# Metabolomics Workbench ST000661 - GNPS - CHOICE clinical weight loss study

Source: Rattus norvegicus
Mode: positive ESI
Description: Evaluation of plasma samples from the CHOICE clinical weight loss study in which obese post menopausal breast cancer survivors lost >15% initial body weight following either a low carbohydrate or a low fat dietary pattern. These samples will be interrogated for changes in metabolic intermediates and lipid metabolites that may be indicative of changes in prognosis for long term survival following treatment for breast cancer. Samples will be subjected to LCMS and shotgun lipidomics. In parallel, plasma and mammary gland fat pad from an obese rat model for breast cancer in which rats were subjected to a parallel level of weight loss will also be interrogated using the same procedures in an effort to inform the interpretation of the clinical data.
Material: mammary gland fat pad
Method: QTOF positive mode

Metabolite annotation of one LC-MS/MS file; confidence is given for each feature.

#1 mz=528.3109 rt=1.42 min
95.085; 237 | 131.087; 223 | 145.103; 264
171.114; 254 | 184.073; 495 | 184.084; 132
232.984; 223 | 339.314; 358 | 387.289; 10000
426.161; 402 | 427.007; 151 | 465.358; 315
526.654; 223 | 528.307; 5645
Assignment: Level 3: LPE 22:5 | C27H46NO7P | [M+H]+. Double-bond position and branching are not determined.

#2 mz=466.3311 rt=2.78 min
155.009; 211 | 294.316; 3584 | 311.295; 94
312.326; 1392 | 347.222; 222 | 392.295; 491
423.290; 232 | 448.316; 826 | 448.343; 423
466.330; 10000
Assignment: Likely formula C23H48NO6P ([M+H]+, ion C23H49NO6P+).

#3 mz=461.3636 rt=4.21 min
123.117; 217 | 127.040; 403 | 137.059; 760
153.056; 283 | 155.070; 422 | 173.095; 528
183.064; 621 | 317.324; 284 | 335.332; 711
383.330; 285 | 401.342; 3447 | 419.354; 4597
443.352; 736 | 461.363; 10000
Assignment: Ion formula C29H49O4+; adduct and structure open.

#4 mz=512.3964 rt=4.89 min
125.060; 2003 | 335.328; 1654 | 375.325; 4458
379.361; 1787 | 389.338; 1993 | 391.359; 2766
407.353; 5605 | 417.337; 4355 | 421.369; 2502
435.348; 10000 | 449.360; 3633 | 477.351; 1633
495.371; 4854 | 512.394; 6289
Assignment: Likely formula C29H50O6 ([M+NH4]+, ion C29H54NO6+).

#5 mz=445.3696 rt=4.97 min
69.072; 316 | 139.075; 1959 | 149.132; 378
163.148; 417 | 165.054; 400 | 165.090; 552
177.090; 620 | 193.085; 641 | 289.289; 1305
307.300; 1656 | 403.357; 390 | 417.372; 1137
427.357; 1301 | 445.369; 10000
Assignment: Ion formula C29H49O3+; adduct and structure open.

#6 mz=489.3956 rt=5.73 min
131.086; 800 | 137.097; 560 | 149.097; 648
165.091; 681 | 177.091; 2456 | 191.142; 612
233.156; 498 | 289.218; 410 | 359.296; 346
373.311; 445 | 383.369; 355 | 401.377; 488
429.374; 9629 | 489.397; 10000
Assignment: Ion formula C31H53O4+; adduct and structure open.

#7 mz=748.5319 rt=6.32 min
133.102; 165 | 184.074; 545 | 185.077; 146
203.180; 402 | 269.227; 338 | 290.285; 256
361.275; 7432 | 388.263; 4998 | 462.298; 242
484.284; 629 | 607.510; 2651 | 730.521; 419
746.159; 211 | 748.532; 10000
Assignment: Ion formula C43H75NO7P+; adduct and structure open.

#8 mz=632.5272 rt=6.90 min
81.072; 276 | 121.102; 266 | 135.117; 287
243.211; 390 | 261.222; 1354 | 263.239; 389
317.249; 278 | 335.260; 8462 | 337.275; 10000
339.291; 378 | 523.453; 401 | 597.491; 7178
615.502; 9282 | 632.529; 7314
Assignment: Level 3: DG 18:2_18:3 | C39H66O5 | [M+NH4]+. Double-bond positions are not determined.

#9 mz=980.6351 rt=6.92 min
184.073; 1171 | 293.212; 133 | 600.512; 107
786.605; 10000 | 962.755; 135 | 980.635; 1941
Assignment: Unknown.

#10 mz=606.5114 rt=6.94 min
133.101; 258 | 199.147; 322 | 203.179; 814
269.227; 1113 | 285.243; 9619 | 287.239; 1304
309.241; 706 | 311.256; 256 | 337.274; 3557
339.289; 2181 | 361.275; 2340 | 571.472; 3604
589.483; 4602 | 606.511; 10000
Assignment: diacylglycerol; DG 34:4; C37H64O5; [M+NH4]+. Only the total of carbons and double bonds is known.

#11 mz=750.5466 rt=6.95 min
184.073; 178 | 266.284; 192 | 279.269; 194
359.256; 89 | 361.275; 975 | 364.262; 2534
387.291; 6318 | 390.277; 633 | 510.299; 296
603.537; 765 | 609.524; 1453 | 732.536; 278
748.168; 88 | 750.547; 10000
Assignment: Likely formula C43H76NO7P ([M+H]+, ion C43H77NO7P+). Class: Glycerophospholipids.

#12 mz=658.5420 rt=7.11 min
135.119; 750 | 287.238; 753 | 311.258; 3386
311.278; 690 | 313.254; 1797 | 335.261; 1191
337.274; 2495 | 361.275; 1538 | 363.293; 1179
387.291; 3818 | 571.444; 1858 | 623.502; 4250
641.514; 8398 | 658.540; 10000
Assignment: Fragments are those of a diacylglycerol. Mass fits DG 38:6, C41H68O5, as [M+NH4]+.

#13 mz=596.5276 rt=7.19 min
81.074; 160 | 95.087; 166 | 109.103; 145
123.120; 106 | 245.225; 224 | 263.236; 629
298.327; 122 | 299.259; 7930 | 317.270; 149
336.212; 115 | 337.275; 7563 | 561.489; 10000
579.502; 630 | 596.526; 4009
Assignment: DG 15:0_18:2, C36H66O5, [M+NH4]+; diacylglycerol by its class-specific fragments. Double-bond positions are not determined.

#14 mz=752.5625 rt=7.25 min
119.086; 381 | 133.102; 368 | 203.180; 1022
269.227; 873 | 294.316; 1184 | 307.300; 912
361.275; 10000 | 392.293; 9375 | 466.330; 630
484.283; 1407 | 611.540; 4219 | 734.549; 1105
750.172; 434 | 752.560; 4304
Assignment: [M+H]+ of PE O-38:5, C43H78NO7P.

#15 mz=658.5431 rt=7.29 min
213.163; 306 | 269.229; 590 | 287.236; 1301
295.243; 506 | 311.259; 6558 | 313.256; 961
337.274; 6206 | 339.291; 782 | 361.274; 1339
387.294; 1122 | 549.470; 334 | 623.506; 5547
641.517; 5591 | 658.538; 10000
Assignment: [M+NH4]+ of DG 38:6, C41H68O5 (rule-based lipid annotation). Sum composition; the individual chains are not resolved.

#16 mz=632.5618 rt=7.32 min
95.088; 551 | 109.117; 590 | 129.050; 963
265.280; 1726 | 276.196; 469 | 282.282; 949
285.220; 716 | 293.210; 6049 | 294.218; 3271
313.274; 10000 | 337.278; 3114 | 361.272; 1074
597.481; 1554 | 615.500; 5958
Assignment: Unknown.

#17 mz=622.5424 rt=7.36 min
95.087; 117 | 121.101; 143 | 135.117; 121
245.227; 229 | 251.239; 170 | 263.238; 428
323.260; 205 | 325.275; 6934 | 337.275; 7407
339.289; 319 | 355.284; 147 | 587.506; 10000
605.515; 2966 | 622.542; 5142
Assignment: Lipid: DG 17:1_18:2 (C38H68O5, [M+NH4]+).

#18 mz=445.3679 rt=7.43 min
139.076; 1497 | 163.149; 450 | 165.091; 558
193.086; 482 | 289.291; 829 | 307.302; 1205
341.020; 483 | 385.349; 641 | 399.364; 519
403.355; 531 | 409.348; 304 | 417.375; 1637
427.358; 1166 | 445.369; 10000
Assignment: Ion formula C29H49O3+; adduct and structure open.

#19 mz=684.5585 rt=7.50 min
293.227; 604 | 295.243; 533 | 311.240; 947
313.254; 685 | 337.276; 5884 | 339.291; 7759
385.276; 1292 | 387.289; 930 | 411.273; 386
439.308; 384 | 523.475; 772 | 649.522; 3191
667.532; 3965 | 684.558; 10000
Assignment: Level 3: DG 40:7 | C43H70O5 | [M+NH4]+. Sum composition; the individual chains are not resolved.

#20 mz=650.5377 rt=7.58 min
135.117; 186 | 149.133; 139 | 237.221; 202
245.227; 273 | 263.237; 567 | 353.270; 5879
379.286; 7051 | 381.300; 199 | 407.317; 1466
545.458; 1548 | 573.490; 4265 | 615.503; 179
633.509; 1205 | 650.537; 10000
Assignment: Likely formula C39H68O6 ([M+NH4]+, ion C39H72NO6+).
